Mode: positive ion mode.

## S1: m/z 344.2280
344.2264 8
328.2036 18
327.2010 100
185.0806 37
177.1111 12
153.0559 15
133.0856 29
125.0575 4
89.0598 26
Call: C14H30O8, seen as [M+NH4]+; assigned to heptaethylene glycol, OCCOCCOCCOCCOCCOCCOCCO. Class: Organooxygen compounds. Confidence 0.94. Eluted at 121 s.
Peaks:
344.2264 = C14H34NO8+ precursor
327.2010 = C14H31O8+ loss of NH3
185.0806 = C9H13O4+ loss of C5H21NO4
177.1111 = C8H17O4+ loss of C6H17NO4
133.0856 = C6H13O3+
89.0598 = C4H9O2+
Ranked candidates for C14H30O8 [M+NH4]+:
0.94 heptaethylene glycol, OCCOCCOCCOCCOCCOCCOCCO
0.06 none of these

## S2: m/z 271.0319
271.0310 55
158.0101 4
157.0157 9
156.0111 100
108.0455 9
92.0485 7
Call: Level 2: sulfamethizole | C9H10N4O2S2 | [M+H]+ | Cc1nnc(NS(=O)(=O)c2ccc(N)cc2)s1. Class: Benzenoids > Benzene and substituted derivatives. Eluted at 125 s.
Peaks:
271.0310 = C9H11N4O2S2+ precursor
156.0111 = C6H6NO2S+ loss of C3H5N3S
92.0485 = C6H6N+ loss of C3H5N3O2S2

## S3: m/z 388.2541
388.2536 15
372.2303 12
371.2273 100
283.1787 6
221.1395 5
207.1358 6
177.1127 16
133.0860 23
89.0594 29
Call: C16H34O9, seen as [M+NH4]+; assigned to Octaethylene glycol, OCCOCCOCCOCCOCCOCCOCCOCCO. Class: Organooxygen compounds. Confidence 0.90. Eluted at 134 s.
Peaks:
388.2536 = C16H38NO9+ precursor
371.2273 = C16H35O9+ loss of NH3
177.1127 = C8H17O4+
133.0860 = C6H13O3+
89.0594 = C4H9O2+
Ranked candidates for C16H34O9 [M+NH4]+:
0.90 Octaethylene glycol, OCCOCCOCCOCCOCCOCCOCCOCCO
0.10 none of these

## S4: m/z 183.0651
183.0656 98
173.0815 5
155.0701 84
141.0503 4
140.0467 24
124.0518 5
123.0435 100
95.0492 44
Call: Neutral formula C9H10O4 ([M+H]+); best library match Syringaldehyde, SMILES COc1cc(C=O)cc(OC)c1O. (Benzenoids / Phenols). Eluted at 144 s.
Peaks:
183.0656 = C9H11O4+ precursor
155.0701 = C8H11O3+ loss of CO
140.0467 = C7H8O3+•
123.0435 = C7H7O2+ loss of C2H4O2
95.0492 = C6H7O+ loss of C3H4O3

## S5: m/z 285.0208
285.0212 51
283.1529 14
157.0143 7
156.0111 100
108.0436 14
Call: C10H9ClN4O2S, seen as [M+H]+. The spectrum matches Sulfachloropyridazine, Nc1ccc(S(=O)(=O)Nc2ccc(Cl)nn2)cc1 (MSI level 2). Alternative with the same formula: Sulfaclozine (Nc1ccc(S(=O)(=O)Nc2cncc(Cl)n2)cc1). (Benzenoids / Benzene and substituted derivatives). Eluted at 145 s.
Peaks:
285.0212 = C10H10ClN4O2S+ precursor
156.0111 = C6H6NO2S+ loss of C4H4ClN3
108.0436 = C6H6NO+ loss of C4H4ClN3OS

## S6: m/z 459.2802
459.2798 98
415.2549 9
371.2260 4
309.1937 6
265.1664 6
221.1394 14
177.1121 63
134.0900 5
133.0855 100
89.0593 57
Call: [M+H]+, C20H42O11, OCCOCCOCCOCCOCCOCCOCCOCCOCCOCCO, decaethylene glycol [level 2]. Compound class: Organic oxygen compounds > Organooxygen compounds. Eluted at 152 s.
Peaks:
459.2798 = C20H43O11+ precursor
415.2549 = C18H39O10+ loss of C2H4O
371.2260 = C16H35O9+ loss of C4H8O2
177.1121 = C8H17O4+
133.0855 = C6H13O3+
89.0593 = C4H9O2+

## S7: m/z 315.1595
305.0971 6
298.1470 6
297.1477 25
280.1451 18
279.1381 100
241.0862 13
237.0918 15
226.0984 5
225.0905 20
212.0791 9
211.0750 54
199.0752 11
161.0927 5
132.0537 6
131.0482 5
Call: The ion is C19H23O4+. Confidence 1.00. Eluted at 155 s.
Peaks:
297.1477 = C19H21O3+ loss of H2O
280.1451 = C19H20O2+•
279.1381 = C19H19O2+ loss of 2 H2O
241.0862 = C15H13O3+ loss of C4H10O
237.0918 = C16H13O2+ loss of C3H10O2
225.0905 = C15H13O2+ loss of C4H10O2
211.0750 = C14H11O2+ loss of C5H12O2
199.0752 = C13H11O2+ loss of C6H12O2
131.0482 = C9H7O+ loss of C10H16O3

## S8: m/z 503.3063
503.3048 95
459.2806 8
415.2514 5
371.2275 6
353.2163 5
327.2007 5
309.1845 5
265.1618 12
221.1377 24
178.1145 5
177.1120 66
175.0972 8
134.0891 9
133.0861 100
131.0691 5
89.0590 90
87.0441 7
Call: Neutral formula C22H46O12 ([M+H]+); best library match undecaethylene glycol, SMILES OCCOCCOCCOCCOCCOCCOCCOCCOCCOCCOCCO. Isomers are not excluded. Belongs to Organic oxygen compounds > Organooxygen compounds. Eluted at 157 s.
Peaks:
503.3048 = C22H47O12+ precursor
459.2806 = C20H43O11+ loss of C2H4O
327.2007 = C14H31O8+ loss of C8H16O4
221.1377 = C10H21O5+
177.1120 = C8H17O4+
175.0972 = C8H15O4+
133.0861 = C6H13O3+
131.0691 = C6H11O3+
89.0590 = C4H9O2+
87.0441 = C4H7O2+

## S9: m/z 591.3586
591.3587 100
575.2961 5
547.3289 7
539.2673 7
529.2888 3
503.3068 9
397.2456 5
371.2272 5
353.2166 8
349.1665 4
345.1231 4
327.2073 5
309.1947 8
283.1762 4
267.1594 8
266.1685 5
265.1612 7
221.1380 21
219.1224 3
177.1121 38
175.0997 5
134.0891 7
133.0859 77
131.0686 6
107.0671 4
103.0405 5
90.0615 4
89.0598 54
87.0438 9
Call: Tentative: HO-PEG13-OH (C26H54O14, [M+H]+), OCCOCCOCCOCCOCCOCCOCCOCCOCCOCCOCCOCCOCCO, or a close isomer. Eluted at 166 s.
Peaks:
591.3587 = C26H55O14+ precursor
221.1380 = C10H21O5+
177.1121 = C8H17O4+
133.0859 = C6H13O3+
89.0598 = C4H9O2+
87.0438 = C4H7O2+

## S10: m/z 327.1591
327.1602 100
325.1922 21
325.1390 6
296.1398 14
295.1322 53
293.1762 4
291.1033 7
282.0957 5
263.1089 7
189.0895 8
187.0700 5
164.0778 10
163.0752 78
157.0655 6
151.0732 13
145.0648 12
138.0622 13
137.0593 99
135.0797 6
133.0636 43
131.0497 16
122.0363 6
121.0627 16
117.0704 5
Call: The ion is C20H23O4+. Confidence 1.00. Eluted at 168 s.
Peaks:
327.1602 = C20H23O4+ precursor
296.1398 = C19H20O3+•
295.1322 = C19H19O3+ loss of CH4O
163.0752 = C10H11O2+ loss of C10H12O2
157.0655 = C11H9O+ loss of C9H14O3
145.0648 = C10H9O+ loss of C10H14O3
137.0593 = C8H9O2+ loss of C12H14O2
135.0797 = C9H11O+ loss of C11H12O3
131.0497 = C9H7O+ loss of C11H16O3
117.0704 = C9H9+
Ranked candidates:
0.30 Secoisolariciresinol, COc1cc(CC(CO)C(CO)Cc2ccc(O)c(OC)c2)ccc1O as [M+H-2H2O]+
0.03 COc1ccc2c(c1)CC(C1COc3ccc(OC)cc3C1)CO2 as [M+H]+
0.67 none of these

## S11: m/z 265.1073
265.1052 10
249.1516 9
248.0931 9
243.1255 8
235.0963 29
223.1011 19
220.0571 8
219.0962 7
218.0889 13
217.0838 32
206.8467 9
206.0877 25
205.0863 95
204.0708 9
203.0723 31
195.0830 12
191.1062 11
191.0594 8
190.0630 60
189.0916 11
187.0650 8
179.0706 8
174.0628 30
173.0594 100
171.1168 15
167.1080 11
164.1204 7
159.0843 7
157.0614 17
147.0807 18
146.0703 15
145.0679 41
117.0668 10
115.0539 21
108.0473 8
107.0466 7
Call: The ion is C14H17O5+. Confidence 1.00. Eluted at 207 s.
Peaks:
265.1052 = C14H17O5+ precursor
235.0963 = C13H15O4+ loss of CH2O
205.0863 = C12H13O3+ loss of C2H4O2
191.1062 = C12H15O2+ loss of C2H2O3
190.0630 = C11H10O3+•
189.0916 = C12H13O2+ loss of C2H4O3
179.0706 = C10H11O3+ loss of C4H6O2
173.0594 = C11H9O2+ loss of C3H8O3
147.0807 = C10H11O+ loss of C4H6O4
115.0539 = C9H7+ loss of C5H10O5

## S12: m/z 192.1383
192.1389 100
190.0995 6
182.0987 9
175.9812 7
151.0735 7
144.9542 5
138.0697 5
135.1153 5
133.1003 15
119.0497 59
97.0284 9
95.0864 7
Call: The ion is C12H18NO+. Confidence 0.99. Eluted at 242 s.
Peaks:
192.1389 = C12H18NO+ precursor
133.1003 = C10H13+ loss of C2H5NO
119.0497 = C8H7O+ loss of C4H11N
95.0864 = C7H11+ loss of C5H7NO

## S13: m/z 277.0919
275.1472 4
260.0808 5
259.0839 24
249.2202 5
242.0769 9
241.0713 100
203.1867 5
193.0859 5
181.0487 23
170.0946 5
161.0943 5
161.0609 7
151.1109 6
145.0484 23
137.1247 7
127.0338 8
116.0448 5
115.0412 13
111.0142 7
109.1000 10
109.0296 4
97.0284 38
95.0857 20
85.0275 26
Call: The ion is C11H17O8+. Confidence 0.97. Eluted at 346 s.
Peaks:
241.0713 = C11H13O6+ loss of 2 H2O
181.0487 = C9H9O4+ loss of C2H8O4
145.0484 = C6H9O4+ loss of C5H8O4
97.0284 = C5H5O2+ loss of C6H12O6
95.0857 = C7H11+ loss of C4H6O8
85.0275 = C4H5O2+ loss of C7H12O6
Ranked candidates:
0.25 Ranunculin, O=C1C=CC(COC2OC(CO)C(O)C(O)C2O)O1 as [M+H]+
0.04 O=C1OCC=C1COC1OC(CO)C(O)C(O)C1O as [M+H]+
0.04 6-tuliposide B, C=C(C(=O)OCC1OC(O)C(O)C(O)C1O)C(O)CO as [M+H-H2O]+
0.67 none of these

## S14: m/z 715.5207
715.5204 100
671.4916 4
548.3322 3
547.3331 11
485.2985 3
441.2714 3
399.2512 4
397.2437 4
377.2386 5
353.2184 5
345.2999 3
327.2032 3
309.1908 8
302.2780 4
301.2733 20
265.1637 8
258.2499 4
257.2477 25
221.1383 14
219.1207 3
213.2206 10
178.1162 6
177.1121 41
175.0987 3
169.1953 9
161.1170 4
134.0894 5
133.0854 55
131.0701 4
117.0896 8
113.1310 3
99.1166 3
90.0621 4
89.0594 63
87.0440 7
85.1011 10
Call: C36H75O13+; most likely C36H74O13 as [M+H]+. No structure assigned. Class: Organooxygen compounds. Confidence 0.96. Eluted at 383 s.
Peaks:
715.5204 = C36H75O13+ precursor
671.4916 = C34H71O12+ loss of C2H4O
547.3331 = C24H51O13+ loss of C12H24
397.2437 = C18H37O9+
345.2999 = C20H41O4+
309.1908 = C14H29O7+
301.2733 = C18H37O3+
265.1637 = C12H25O6+
257.2477 = C16H33O2+
221.1383 = C10H21O5+
213.2206 = C14H29O+
177.1121 = C8H17O4+
169.1953 = C12H25+
161.1170 = C8H17O3+
133.0854 = C6H13O3+
131.0701 = C6H11O3+
99.1166 = C7H15+
89.0594 = C4H9O2+
87.0440 = C4H7O2+
85.1011 = C6H13+
Ranked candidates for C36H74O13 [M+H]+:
0.30 CCCCCCCCCCCCOCCOCCOCCOCCOCCOCCOCCOCCOCCOCCOCCOCCO
0.70 none of these

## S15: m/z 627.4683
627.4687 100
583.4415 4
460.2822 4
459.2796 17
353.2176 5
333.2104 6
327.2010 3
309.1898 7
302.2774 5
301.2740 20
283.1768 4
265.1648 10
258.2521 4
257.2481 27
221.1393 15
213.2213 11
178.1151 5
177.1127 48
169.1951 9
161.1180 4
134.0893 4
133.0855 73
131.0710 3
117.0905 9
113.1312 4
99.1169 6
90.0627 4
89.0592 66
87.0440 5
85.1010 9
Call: C32H67O11+; most likely C32H66O11 as [M+H]+. No structure assigned. Class: Organooxygen compounds. Confidence 0.98. Eluted at 384 s.
Peaks:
627.4687 = C32H67O11+ precursor
583.4415 = C30H63O10+ loss of C2H4O
459.2796 = C20H43O11+ loss of C12H24
353.2176 = C16H33O8+
327.2010 = C14H31O8+
309.1898 = C14H29O7+
301.2740 = C18H37O3+
265.1648 = C12H25O6+
257.2481 = C16H33O2+
213.2213 = C14H29O+
177.1127 = C8H17O4+
169.1951 = C12H25+
133.0855 = C6H13O3+
131.0710 = C6H11O3+
117.0905 = C6H13O2+
99.1169 = C7H15+
89.0592 = C4H9O2+
87.0440 = C4H7O2+
85.1010 = C6H13+
Ranked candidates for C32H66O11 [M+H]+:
0.46 CCCCCCCCCCCCOCCOCCOCCOCCOCCOCCOCCOCCOCCOCCO
0.54 none of these

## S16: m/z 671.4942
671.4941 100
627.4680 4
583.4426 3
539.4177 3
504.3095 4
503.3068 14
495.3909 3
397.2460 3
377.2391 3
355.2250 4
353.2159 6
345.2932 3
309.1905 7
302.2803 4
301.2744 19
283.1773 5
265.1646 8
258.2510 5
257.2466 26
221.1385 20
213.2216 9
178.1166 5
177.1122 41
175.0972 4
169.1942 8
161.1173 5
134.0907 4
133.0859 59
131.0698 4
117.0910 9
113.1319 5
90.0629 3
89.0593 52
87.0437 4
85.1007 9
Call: C34H71O12+; most likely C34H70O12 as [M+H]+. No structure assigned. Class: Organooxygen compounds. Confidence 0.96. Eluted at 384 s.
Peaks:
671.4941 = C34H71O12+ precursor
627.4680 = C32H67O11+ loss of C2H4O
583.4426 = C30H63O10+ loss of C4H8O2
503.3068 = C22H47O12+ loss of C12H24
355.2250 = C23H31O3+
353.2159 = C16H33O8+
309.1905 = C14H29O7+
301.2744 = C18H37O3+
265.1646 = C12H25O6+
257.2466 = C16H33O2+
221.1385 = C10H21O5+
213.2216 = C14H29O+
177.1122 = C8H17O4+
175.0972 = C8H15O4+
169.1942 = C12H25+
161.1173 = C8H17O3+
133.0859 = C6H13O3+
131.0698 = C6H11O3+
117.0910 = C6H13O2+
113.1319 = C8H17+
89.0593 = C4H9O2+
87.0437 = C4H7O2+
85.1007 = C6H13+
Ranked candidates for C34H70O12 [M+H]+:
0.45 CCCCCCCCCCCCOCCOCCOCCOCCOCCOCCOCCOCCOCCOCCOCCO
0.55 none of these

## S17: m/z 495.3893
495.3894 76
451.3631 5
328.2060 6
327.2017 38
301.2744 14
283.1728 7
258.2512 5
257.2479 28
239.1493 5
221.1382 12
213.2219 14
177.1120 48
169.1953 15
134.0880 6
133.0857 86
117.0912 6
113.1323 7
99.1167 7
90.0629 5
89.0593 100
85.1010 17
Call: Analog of Laureth-5 (CCCCCCCCCCCCOCCOCCOCCOCCOCCO); mass difference +88.0524, +C4H8O2. Likely C26H54O8, observed as [M+H]+. The formula is firmer than the structure. Eluted at 385 s.
Peaks:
495.3894 = C26H55O8+ precursor
327.2017 = C14H31O8+ loss of C12H24
257.2479 = C16H33O2+
239.1493 = C10H23O6+
221.1382 = C10H21O5+
177.1120 = C8H17O4+
169.1953 = C12H25+
133.0857 = C6H13O3+
117.0912 = C6H13O2+
113.1323 = C8H17+
99.1167 = C7H15+
89.0593 = C4H9O2+
85.1010 = C6H13+

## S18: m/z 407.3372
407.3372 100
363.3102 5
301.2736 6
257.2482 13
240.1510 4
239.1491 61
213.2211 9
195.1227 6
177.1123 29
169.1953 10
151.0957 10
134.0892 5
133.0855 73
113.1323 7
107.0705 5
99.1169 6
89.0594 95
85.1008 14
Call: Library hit: Laureth-5; C22H46O6; [M+H]+; CCCCCCCCCCCCOCCOCCOCCOCCOCCO. The spectrum does not place double bonds or branches. Compound class: Organic oxygen compounds / Organooxygen compounds. Eluted at 389 s.
Peaks:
407.3372 = C22H47O6+ precursor
239.1491 = C10H23O6+ loss of C12H24
195.1227 = C8H19O5+
169.1953 = C12H25+
151.0957 = C6H15O4+
113.1323 = C8H17+
99.1169 = C7H15+
85.1008 = C6H13+
